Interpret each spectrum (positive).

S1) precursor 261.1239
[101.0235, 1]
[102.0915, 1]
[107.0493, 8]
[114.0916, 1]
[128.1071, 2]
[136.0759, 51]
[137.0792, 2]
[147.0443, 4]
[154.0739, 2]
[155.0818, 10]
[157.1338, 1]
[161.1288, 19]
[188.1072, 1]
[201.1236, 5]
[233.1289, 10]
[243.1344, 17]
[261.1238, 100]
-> [M+H]+ of C14H16N2O3: cyclo(tyrosyl-prolyl), O=C1NC(Cc2ccc(O)cc2)C(=O)N2CCCC12, or an isomer much like it. Class: Carboxylic acids and derivatives. Observed at 92 s.
Fragment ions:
  107.0493 C7H7O+ (C7H10N2O2 lost)
  136.0759 C8H10NO+ (C6H7NO2 lost)
  147.0443 C9H7O2+ (C5H10N2O lost)
  155.0818 C7H11N2O2+ (C7H6O lost)
  233.1289 C13H17N2O2+ (CO lost)
  261.1238 precursor
Ranked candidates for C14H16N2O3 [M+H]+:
  cyclo(tyrosyl-prolyl), O=C1NC(Cc2ccc(O)cc2)C(=O)N2CCCC12, p=0.47
  not listed, p=0.53

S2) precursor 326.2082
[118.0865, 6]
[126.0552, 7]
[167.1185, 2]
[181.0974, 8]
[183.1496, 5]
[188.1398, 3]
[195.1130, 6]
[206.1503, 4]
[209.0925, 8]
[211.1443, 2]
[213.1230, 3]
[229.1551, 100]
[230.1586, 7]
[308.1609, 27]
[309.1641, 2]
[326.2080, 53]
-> C16H28N3O4+; most likely C16H27N3O4 as [M+H]+. No structure assigned. Class: Polypeptides. Observed at 96 s.
Fragment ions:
  118.0865 C5H12NO2+
  126.0552 C6H8NO2+
  181.0974 C9H13N2O2+ (C7H15NO2 lost)
  183.1496 C10H19N2O+ (C6H9NO3 lost)
  195.1130 C10H15N2O2+ (C6H13NO2 lost)
  209.0925 C10H13N2O3+ (C6H15NO lost)
  229.1551 C11H21N2O3+ (C5H7NO lost)
  326.2080 precursor
Ranked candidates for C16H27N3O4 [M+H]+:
  Pro-Pro-Ile, CCC(C)C(NC(=O)C1CCCN1C(=O)C1CCCN1)C(=O)O, p=0.20
  Pro-Pro-Leu, CC(C)CC(NC(=O)C1CCCN1C(=O)C1CCCN1)C(=O)O, p=0.08
  not listed, p=0.72

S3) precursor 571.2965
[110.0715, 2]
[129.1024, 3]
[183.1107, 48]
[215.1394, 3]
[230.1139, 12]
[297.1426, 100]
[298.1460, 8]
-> Unknown. Observed at 111 s.

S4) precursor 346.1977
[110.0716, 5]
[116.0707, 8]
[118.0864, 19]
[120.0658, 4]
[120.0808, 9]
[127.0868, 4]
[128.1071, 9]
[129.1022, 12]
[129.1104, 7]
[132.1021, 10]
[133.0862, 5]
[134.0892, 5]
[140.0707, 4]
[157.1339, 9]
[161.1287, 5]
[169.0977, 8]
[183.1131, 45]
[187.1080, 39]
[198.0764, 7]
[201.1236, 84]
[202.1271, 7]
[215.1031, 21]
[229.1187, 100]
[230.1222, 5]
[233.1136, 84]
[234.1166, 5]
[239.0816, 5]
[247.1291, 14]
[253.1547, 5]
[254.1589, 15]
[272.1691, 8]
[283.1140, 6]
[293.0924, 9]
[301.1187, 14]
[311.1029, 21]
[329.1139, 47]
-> C15H28N3O6+; most likely C15H27N3O6 as [M+H]+. No structure assigned. Observed at 117 s.
Fragment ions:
  110.0716 C5H8N3+
  116.0707 C5H10NO2+
  118.0864 C5H12NO2+
  120.0658 C4H10NO3+
  120.0808 C8H10N+
  127.0868 C6H11N2O+
  128.1071 C7H14NO+
  129.1022 C6H13N2O+
  132.1021 C6H14NO2+
  133.0862 C6H13O3+
  140.0707 C7H10NO2+
  157.1339 C8H17N2O+ (C7H11NO5 lost)
  161.1287 C7H17N2O2+ (C8H11NO4 lost)
  169.0977 C8H13N2O2+ (C7H15NO4 lost)
  183.1131 C9H15N2O2+ (C6H13NO4 lost)
  187.1080 C8H15N2O3+ (C7H13NO3 lost)
  198.0764 C9H12NO4+ (C6H16N2O2 lost)
  201.1236 C9H17N2O3+ (C6H11NO3 lost)
  215.1031 C9H15N2O4+ (C6H13NO2 lost)
  229.1187 C10H17N2O4+ (C5H11NO2 lost)
  233.1136 C9H17N2O5+ (C6H11NO lost)
  247.1291 C10H19N2O5+ (C5H9NO lost)
  253.1547 C13H21N2O3+ (C2H7NO3 lost)
  254.1589 C10H24NO6+ (C5H4N2 lost)

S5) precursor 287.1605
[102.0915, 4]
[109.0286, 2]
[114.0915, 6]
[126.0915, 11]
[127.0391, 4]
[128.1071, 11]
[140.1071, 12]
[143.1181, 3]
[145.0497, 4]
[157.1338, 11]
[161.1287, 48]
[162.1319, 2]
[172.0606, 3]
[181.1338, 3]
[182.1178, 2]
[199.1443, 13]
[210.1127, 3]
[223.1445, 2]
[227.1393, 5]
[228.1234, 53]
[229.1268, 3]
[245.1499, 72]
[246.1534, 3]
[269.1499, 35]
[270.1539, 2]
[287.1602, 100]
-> Composition C13H23N2O5+; not identified further. Observed at 123 s.
Fragment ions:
  102.0915 C5H12NO+ (C8H11NO4 lost)
  114.0915 C6H12NO+ (C7H11NO4 lost)
  126.0915 C7H12NO+ (C6H11NO4 lost)
  127.0391 C6H7O3+ (C7H16N2O2 lost)
  128.1071 C7H14NO+ (C6H9NO4 lost)
  140.1071 C8H14NO+ (C5H9NO4 lost)
  143.1181 C7H15N2O+ (C6H8O4 lost)
  145.0497 C6H9O4+ (C7H14N2O lost)
  157.1338 C8H17N2O+ (C5H6O4 lost)
  161.1287 C7H17N2O2+ (C6H6O3 lost)
  199.1443 C10H19N2O2+ (C3H4O3 lost)
  210.1127 C11H16NO3+ (C2H7NO2 lost)
  227.1393 C11H19N2O3+ (C2H4O2 lost)
  228.1234 C11H18NO4+ (C2H5NO lost)
  245.1499 C11H21N2O4+ (C2H2O lost)
  269.1499 C13H21N2O4+ (H2O lost)
  287.1602 precursor

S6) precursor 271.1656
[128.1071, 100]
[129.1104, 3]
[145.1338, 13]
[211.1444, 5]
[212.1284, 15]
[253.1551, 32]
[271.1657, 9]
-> Best ion formula, uncertain: C13H23N2O4+. This ion alone may not settle the call. Observed at 124 s.
Fragment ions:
  128.1071 C7H14NO+ (C6H9NO3 lost)
  145.1338 C7H17N2O+ (C6H6O3 lost)
  211.1444 C11H19N2O2+ (C2H4O2 lost)
  212.1284 C11H18NO3+ (C2H5NO lost)
  253.1551 C13H21N2O3+ (H2O lost)
  271.1657 precursor

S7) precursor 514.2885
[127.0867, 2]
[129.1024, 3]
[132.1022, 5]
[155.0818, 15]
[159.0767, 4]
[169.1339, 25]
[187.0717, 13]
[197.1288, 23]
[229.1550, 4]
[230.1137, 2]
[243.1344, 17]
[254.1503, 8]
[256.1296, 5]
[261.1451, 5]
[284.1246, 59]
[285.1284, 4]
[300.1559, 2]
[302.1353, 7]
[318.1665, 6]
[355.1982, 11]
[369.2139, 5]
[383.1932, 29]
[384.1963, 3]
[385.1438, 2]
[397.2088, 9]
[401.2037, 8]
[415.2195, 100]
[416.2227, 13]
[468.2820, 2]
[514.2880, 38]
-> C23H40N5O8+; most likely C23H39N5O8 as [M+H]+. No structure assigned. Observed at 130 s.
Fragment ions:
  132.1022 C6H14NO2+
  155.0818 C7H11N2O2+
  159.0767 C6H11N2O3+
  169.1339 C9H17N2O+
  187.0717 C7H11N2O4+
  197.1288 C10H17N2O2+
  229.1550 C11H21N2O3+
  243.1344 C11H19N2O4+
  254.1503 C12H20N3O3+
  256.1296 C11H18N3O4+
  261.1451 C11H21N2O5+
  284.1246 C12H18N3O5+
  302.1353 C12H20N3O6+
  318.1665 C13H24N3O6+ (C10H16N2O2 lost)
  355.1982 C16H27N4O5+ (C7H13NO3 lost)
  369.2139 C17H29N4O5+ (C6H11NO3 lost)
  383.1932 C17H27N4O6+ (C6H13NO2 lost)
  397.2088 C18H29N4O6+ (C5H11NO2 lost)
  401.2037 C17H29N4O7+ (C6H11NO lost)
  415.2195 C18H31N4O7+ (C5H9NO lost)
  514.2880 precursor

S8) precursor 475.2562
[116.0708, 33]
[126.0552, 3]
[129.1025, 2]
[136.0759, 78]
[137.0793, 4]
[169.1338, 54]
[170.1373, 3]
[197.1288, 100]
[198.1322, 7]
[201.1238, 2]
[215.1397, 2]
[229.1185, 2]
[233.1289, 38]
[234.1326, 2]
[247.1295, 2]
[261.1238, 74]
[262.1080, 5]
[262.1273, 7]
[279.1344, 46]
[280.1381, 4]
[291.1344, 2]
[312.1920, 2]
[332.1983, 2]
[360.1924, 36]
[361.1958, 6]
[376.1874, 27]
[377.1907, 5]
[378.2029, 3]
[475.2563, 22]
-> C24H35N4O6+; most likely C24H34N4O6 as [M+H]+. No structure assigned. Class: Polypeptides. Observed at 131 s.
Fragment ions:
  116.0708 C5H10NO2+
  136.0759 C8H10NO+
  169.1338 C9H17N2O+
  197.1288 C10H17N2O2+
  233.1289 C13H17N2O2+
  261.1238 C14H17N2O3+
  262.1080 C14H16NO4+
  279.1344 C14H19N2O4+ (C10H16N2O2 lost)
  360.1924 C19H26N3O4+ (C5H9NO2 lost)
  376.1874 C19H26N3O5+ (C5H9NO lost)
  475.2563 precursor
Ranked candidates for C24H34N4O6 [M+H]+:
  CC(C)C(N)C(=O)N1CCCC1C(=O)NC(Cc1ccc(O)cc1)C(=O)N1CCCC1C(=O)O (in silico), p=0.23
  not listed, p=0.77

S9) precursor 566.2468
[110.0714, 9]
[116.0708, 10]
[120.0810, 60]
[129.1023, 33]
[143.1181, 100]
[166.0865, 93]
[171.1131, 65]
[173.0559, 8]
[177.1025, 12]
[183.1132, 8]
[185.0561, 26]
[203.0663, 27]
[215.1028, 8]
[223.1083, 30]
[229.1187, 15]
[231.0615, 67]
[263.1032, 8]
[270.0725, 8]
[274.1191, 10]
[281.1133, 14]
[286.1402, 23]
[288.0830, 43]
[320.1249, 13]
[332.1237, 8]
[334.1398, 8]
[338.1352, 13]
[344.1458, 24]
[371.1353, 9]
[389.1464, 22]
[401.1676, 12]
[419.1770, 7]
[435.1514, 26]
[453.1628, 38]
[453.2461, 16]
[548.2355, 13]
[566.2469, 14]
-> C25H36N5O10+; most likely C25H35N5O10 as [M+H]+. No structure assigned. Class: Polypeptides. Observed at 140 s.
Fragment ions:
  110.0714 C5H8N3+
  116.0708 C5H10NO2+
  120.0810 C8H10N+
  129.1023 C6H13N2O+
  143.1181 C7H15N2O+
  166.0865 C9H12NO2+
  171.1131 C8H15N2O2+
  173.0559 C6H9N2O4+
  177.1025 C10H13N2O+
  183.1132 C9H15N2O2+
  185.0561 C7H9N2O4+
  203.0663 C7H11N2O5+
  215.1028 C9H15N2O4+
  223.1083 C11H15N2O3+
  229.1187 C10H17N2O4+
  231.0615 C8H11N2O6+
  263.1032 C13H15N2O4+
  270.0725 C10H12N3O6+
  274.1191 C14H16N3O3+
  281.1133 C13H17N2O5+
  286.1402 C12H20N3O5+
  288.0830 C10H14N3O7+
  320.1249 C15H18N3O5+
  332.1237 C16H18N3O5+
  334.1398 C16H20N3O5+
  338.1352 C15H20N3O6+
  344.1458 C14H22N3O7+
  401.1676 C16H25N4O8+ (C9H11NO2 lost)
  419.1770 C16H27N4O9+ (C9H9NO lost)
  435.1514 C19H23N4O8+ (C6H13NO2 lost)
  453.1628 C19H25N4O9+ (C6H11NO lost)
  453.2461 C22H35N3O7+•
  548.2355 C25H34N5O9+ (H2O lost)
  566.2469 precursor

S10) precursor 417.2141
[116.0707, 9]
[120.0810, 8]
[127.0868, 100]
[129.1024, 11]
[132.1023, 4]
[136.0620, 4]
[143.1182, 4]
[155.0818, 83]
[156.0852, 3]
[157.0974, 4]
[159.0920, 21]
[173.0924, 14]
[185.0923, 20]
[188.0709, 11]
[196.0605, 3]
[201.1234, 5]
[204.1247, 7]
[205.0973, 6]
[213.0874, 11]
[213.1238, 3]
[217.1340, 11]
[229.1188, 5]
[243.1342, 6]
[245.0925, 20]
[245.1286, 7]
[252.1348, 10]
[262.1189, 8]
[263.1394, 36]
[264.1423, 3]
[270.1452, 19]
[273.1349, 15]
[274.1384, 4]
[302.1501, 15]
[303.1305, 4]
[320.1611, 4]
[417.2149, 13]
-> C21H29N4O5+; most likely C21H28N4O5 as [M+H]+. No structure assigned. Class: Polypeptides. Observed at 143 s.
Fragment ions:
  116.0707 C5H10NO2+
  120.0810 C8H10N+
  127.0868 C6H11N2O+
  129.1024 C6H13N2O+
  143.1182 C7H15N2O+
  155.0818 C7H11N2O2+
  159.0920 C10H11N2+
  173.0924 C7H13N2O3+
  185.0923 C8H13N2O3+
  188.0709 C11H10NO2+
  201.1234 C9H17N2O3+
  205.0973 C11H13N2O2+
  213.0874 C9H13N2O4+
  217.1340 C13H17N2O+
  229.1188 C10H17N2O4+ (C11H12N2O lost)
  243.1342 C11H19N2O4+ (C10H10N2O lost)
  245.0925 C13H13N2O3+ (C8H16N2O2 lost)
  245.1286 C14H17N2O2+ (C7H12N2O3 lost)
  252.1348 C12H18N3O3+ (C9H11NO2 lost)
  262.1189 C13H16N3O3+ (C8H13NO2 lost)
  263.1394 C14H19N2O3+ (C7H10N2O2 lost)
  270.1452 C12H20N3O4+ (C9H9NO lost)
  273.1349 C14H17N4O2+ (C7H12O3 lost)
  302.1501 C16H20N3O3+ (C5H9NO2 lost)
  417.2149 precursor
Ranked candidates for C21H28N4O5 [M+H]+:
  NCC(=O)N1CCCC1C(=O)NC(Cc1ccccc1)C(=O)N1CCCC1C(=O)O (in silico), p=0.10
  not listed, p=0.90

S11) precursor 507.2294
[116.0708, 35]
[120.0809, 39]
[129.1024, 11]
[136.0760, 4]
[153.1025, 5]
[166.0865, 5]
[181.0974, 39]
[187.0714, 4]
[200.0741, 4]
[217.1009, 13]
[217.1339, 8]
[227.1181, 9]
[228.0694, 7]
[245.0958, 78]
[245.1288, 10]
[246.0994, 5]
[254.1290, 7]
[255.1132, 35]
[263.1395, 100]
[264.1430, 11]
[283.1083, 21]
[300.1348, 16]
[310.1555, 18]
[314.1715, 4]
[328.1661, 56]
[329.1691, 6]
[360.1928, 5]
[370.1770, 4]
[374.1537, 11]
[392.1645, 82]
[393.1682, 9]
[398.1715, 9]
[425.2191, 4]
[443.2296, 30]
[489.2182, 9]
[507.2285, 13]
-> C24H35N4O6S+; most likely C24H34N4O6S as [M+H]+. No structure assigned. Class: Polypeptides. Observed at 144 s.
Fragment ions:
  116.0708 C5H10NO2+
  120.0809 C8H10N+
  129.1024 C6H13N2O+
  153.1025 C8H13N2O+
  166.0865 C9H12NO2+
  181.0974 C9H13N2O2+
  187.0714 C7H11N2O4+
  217.1339 C13H17N2O+
  228.0694 C10H14NO3S+
  245.1288 C14H17N2O2+
  254.1290 C15H16N3O+
  263.1395 C14H19N2O3+
  300.1348 C16H18N3O3+
  310.1555 C18H20N3O2+ (C6H15NO4S lost)
  314.1715 C14H24N3O5+ (C10H11NOS lost)
  328.1661 C18H22N3O3+ (C6H13NO3S lost)
  360.1928 C19H26N3O4+ (C5H9NO2S lost)
  370.1770 C20H24N3O4+ (C4H11NO2S lost)
  374.1537 C19H24N3O3S+ (C5H11NO3 lost)
  392.1645 C19H26N3O4S+ (C5H9NO2 lost)
  398.1715 C21H24N3O5+ (C3H11NOS lost)
  425.2191 C23H29N4O4+ (CH6O2S lost)
  443.2296 C23H31N4O5+ (CH4OS lost)
  489.2182 C24H33N4O5S+ (H2O lost)
  507.2285 precursor
Ranked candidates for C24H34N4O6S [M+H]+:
  CS(=O)CCC(N)C(=O)N1CCCC1C(=O)NC(Cc1ccccc1)C(=O)N1CCCC1C(=O)O (in silico), p=0.11
  not listed, p=0.89

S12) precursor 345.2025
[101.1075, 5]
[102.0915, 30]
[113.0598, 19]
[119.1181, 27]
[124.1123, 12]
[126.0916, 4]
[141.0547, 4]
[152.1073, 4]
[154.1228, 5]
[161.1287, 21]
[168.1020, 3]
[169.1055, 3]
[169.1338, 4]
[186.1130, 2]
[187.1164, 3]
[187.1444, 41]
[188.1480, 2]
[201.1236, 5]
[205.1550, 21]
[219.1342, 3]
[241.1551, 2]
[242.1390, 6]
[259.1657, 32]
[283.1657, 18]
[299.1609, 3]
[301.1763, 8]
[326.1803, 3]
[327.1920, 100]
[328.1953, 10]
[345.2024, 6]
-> Best ion formula, uncertain: C16H29N2O6+. Observed at 145 s.
Fragment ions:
  101.1075 C5H13N2+
  102.0915 C5H12NO+
  113.0598 C6H9O2+
  119.1181 C5H15N2O+
  124.1123 C8H14N+
  154.1228 C9H16NO+ (C7H13NO5 lost)
  161.1287 C7H17N2O2+ (C9H12O4 lost)
  187.1444 C9H19N2O2+ (C7H10O4 lost)
  201.1236 C9H17N2O3+ (C7H12O3 lost)
  205.1550 C9H21N2O3+ (C7H8O3 lost)
  242.1390 C12H20NO4+ (C4H9NO2 lost)
  259.1657 C12H23N2O4+ (C4H6O2 lost)
  283.1657 C14H23N2O4+ (C2H6O2 lost)
  301.1763 C14H25N2O5+ (C2H4O lost)
  327.1920 C16H27N2O5+ (H2O lost)
  345.2024 precursor

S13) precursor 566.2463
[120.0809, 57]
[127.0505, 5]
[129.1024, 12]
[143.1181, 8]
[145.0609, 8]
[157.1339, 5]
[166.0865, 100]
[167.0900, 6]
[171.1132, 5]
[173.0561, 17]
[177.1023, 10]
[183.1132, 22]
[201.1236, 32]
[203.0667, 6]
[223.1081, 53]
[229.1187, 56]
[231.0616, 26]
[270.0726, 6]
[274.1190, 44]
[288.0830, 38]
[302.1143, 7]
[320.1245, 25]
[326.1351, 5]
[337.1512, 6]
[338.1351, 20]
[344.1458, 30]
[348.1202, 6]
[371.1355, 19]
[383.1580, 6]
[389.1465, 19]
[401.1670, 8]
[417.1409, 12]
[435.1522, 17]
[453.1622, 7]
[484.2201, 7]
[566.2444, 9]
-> C25H36N5O10+; most likely C25H35N5O10 as [M+H]+. No structure assigned. Class: Polypeptides. Observed at 146 s.
Fragment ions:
  120.0809 C8H10N+
  127.0505 C5H7N2O2+
  129.1024 C6H13N2O+
  143.1181 C7H15N2O+
  145.0609 C5H9N2O3+
  157.1339 C8H17N2O+
  166.0865 C9H12NO2+
  171.1132 C8H15N2O2+
  173.0561 C6H9N2O4+
  177.1023 C10H13N2O+
  183.1132 C9H15N2O2+
  201.1236 C9H17N2O3+
  203.0667 C7H11N2O5+
  223.1081 C11H15N2O3+
  229.1187 C10H17N2O4+
  231.0616 C8H11N2O6+
  270.0726 C10H12N3O6+
  274.1190 C14H16N3O3+
  288.0830 C10H14N3O7+
  302.1143 C15H16N3O4+
  320.1245 C15H18N3O5+
  326.1351 C14H20N3O6+
  338.1351 C15H20N3O6+
  344.1458 C14H22N3O7+
  389.1465 C18H21N4O6+ (C7H15NO4 lost)
  401.1670 C16H25N4O8+ (C9H11NO2 lost)
  417.1409 C19H21N4O7+ (C6H15NO3 lost)
  435.1522 C19H23N4O8+ (C6H13NO2 lost)
  453.1622 C19H25N4O9+ (C6H11NO lost)
  566.2444 precursor

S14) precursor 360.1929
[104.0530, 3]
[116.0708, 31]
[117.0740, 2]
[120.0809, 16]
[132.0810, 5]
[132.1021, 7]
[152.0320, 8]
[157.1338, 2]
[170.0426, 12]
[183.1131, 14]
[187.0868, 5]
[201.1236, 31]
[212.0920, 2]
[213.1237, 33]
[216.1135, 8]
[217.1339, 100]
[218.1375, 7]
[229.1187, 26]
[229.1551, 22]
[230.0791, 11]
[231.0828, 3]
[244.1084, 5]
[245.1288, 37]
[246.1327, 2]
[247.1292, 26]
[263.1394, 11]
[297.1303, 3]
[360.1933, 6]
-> Composition C19H26N3O4+; not identified further. Class: Polypeptides. Possibly formed in the source. Observed at 148 s.
Fragment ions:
  116.0708 C5H10NO2+
  120.0809 C8H10N+
  132.0810 C9H10N+
  132.1021 C6H14NO2+
  183.1131 C9H15N2O2+ (C10H11NO2 lost)
  187.0868 C11H11N2O+ (C8H15NO3 lost)
  201.1236 C9H17N2O3+ (C10H9NO lost)
  213.1237 C10H17N2O3+ (C9H9NO lost)
  216.1135 C12H14N3O+ (C7H12O3 lost)
  217.1339 C13H17N2O+ (C6H9NO3 lost)
  229.1187 C10H17N2O4+ (C9H9N lost)
  229.1551 C11H21N2O3+ (C8H5NO lost)
  244.1084 C13H14N3O2+ (C6H12O2 lost)
  245.1288 C14H17N2O2+ (C5H9NO2 lost)
  263.1394 C14H19N2O3+ (C5H7NO lost)
  360.1933 precursor

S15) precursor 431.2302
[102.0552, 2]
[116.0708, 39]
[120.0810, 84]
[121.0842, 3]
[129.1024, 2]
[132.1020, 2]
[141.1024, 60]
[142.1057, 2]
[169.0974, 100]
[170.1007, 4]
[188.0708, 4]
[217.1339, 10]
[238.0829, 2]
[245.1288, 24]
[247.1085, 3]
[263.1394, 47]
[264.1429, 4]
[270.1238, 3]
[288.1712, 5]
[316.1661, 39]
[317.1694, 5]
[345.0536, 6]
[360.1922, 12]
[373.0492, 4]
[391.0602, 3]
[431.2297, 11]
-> C22H31N4O5+; most likely C22H30N4O5 as [M+H]+. No structure assigned. Class: Polypeptides. Observed at 148 s.
Fragment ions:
  116.0708 C5H10NO2+
  120.0810 C8H10N+
  141.1024 C7H13N2O+
  169.0974 C8H13N2O2+
  217.1339 C13H17N2O+
  245.1288 C14H17N2O2+ (C8H14N2O3 lost)
  263.1394 C14H19N2O3+ (C8H12N2O2 lost)
  288.1712 C16H22N3O2+ (C6H9NO3 lost)
  316.1661 C17H22N3O3+ (C5H9NO2 lost)
  360.1922 C19H26N3O4+ (C3H5NO lost)
  431.2297 precursor
Ranked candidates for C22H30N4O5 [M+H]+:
  CC(N)C(=O)N1CCCC1C(=O)NC(Cc1ccccc1)C(=O)N1CCCC1C(=O)O (in silico), p=0.22
  not listed, p=0.78

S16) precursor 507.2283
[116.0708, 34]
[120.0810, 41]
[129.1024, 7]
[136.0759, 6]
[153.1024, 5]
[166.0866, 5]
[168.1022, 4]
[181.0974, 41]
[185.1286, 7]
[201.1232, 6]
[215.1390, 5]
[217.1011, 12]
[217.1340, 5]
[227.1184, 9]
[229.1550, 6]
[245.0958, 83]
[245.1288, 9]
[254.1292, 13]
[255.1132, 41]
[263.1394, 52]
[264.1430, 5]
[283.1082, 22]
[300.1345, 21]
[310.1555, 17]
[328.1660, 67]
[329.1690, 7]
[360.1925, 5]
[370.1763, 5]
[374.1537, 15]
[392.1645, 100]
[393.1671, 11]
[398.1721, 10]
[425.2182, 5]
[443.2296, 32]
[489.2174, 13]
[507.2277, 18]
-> C24H35N4O6S+; most likely C24H34N4O6S as [M+H]+. No structure assigned. Class: Polypeptides. Observed at 150 s.
Fragment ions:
  116.0708 C5H10NO2+
  120.0810 C8H10N+
  129.1024 C6H13N2O+
  136.0759 C8H10NO+
  153.1024 C8H13N2O+
  166.0866 C9H12NO2+
  168.1022 C9H14NO2+
  181.0974 C9H13N2O2+
  185.1286 C9H17N2O2+
  201.1232 C9H17N2O3+
  215.1390 C10H19N2O3+
  217.1340 C13H17N2O+
  229.1550 C11H21N2O3+
  245.1288 C14H17N2O2+
  254.1292 C15H16N3O+
  263.1394 C14H19N2O3+
  300.1345 C16H18N3O3+
  310.1555 C18H20N3O2+ (C6H15NO4S lost)
  328.1660 C18H22N3O3+ (C6H13NO3S lost)
  360.1925 C19H26N3O4+ (C5H9NO2S lost)
  370.1763 C20H24N3O4+ (C4H11NO2S lost)
  374.1537 C19H24N3O3S+ (C5H11NO3 lost)
  392.1645 C19H26N3O4S+ (C5H9NO2 lost)
  398.1721 C21H24N3O5+ (C3H11NOS lost)
  425.2182 C23H29N4O4+ (CH6O2S lost)
  443.2296 C23H31N4O5+ (CH4OS lost)
  489.2174 C24H33N4O5S+ (H2O lost)
  507.2277 precursor
Ranked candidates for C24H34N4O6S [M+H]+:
  CS(=O)CCC(N)C(=O)N1CCCC1C(=O)NC(Cc1ccccc1)C(=O)N1CCCC1C(=O)O (in silico), p=0.11
  not listed, p=0.89

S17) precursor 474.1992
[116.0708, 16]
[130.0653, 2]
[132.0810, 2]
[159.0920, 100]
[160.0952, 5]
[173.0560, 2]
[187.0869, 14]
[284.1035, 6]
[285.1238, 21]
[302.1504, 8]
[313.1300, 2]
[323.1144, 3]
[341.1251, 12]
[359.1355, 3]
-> C22H28N5O7+; most likely C22H27N5O7 as [M+H]+. No structure assigned. Class: Carboxylic acids and derivatives. Observed at 151 s.
Fragment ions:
  116.0708 C5H10NO2+
  159.0920 C10H11N2+
  187.0869 C11H11N2O+
  284.1035 C15H14N3O3+ (C7H14N2O4 lost)
  285.1238 C16H17N2O3+ (C6H11N3O4 lost)
  302.1504 C16H20N3O3+ (C6H8N2O4 lost)
  341.1251 C17H17N4O4+ (C5H11NO3 lost)
Ranked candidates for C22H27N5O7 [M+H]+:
  NCC(=O)NC(CC(=O)O)C(=O)NC(Cc1c[nH]c2ccccc12)C(=O)N1CCCC1C(=O)O (in silico), p=0.22
  not listed, p=0.78

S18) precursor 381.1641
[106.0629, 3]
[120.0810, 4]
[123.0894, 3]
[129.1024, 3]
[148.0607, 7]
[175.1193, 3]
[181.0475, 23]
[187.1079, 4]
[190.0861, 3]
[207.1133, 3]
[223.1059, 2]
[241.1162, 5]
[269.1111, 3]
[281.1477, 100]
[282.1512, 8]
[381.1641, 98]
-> Unknown. Observed at 152 s.

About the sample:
Species: Streptomyces sp.
Acquired on: Q Exactive
Medium: ISP-2 agar
Material: culture extract
Method: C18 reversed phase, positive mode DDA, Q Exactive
Extract: methanol
Time: 14 days
Data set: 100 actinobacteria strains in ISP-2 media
Keywords: Streptomyces, Natural Products, Actinobacteria
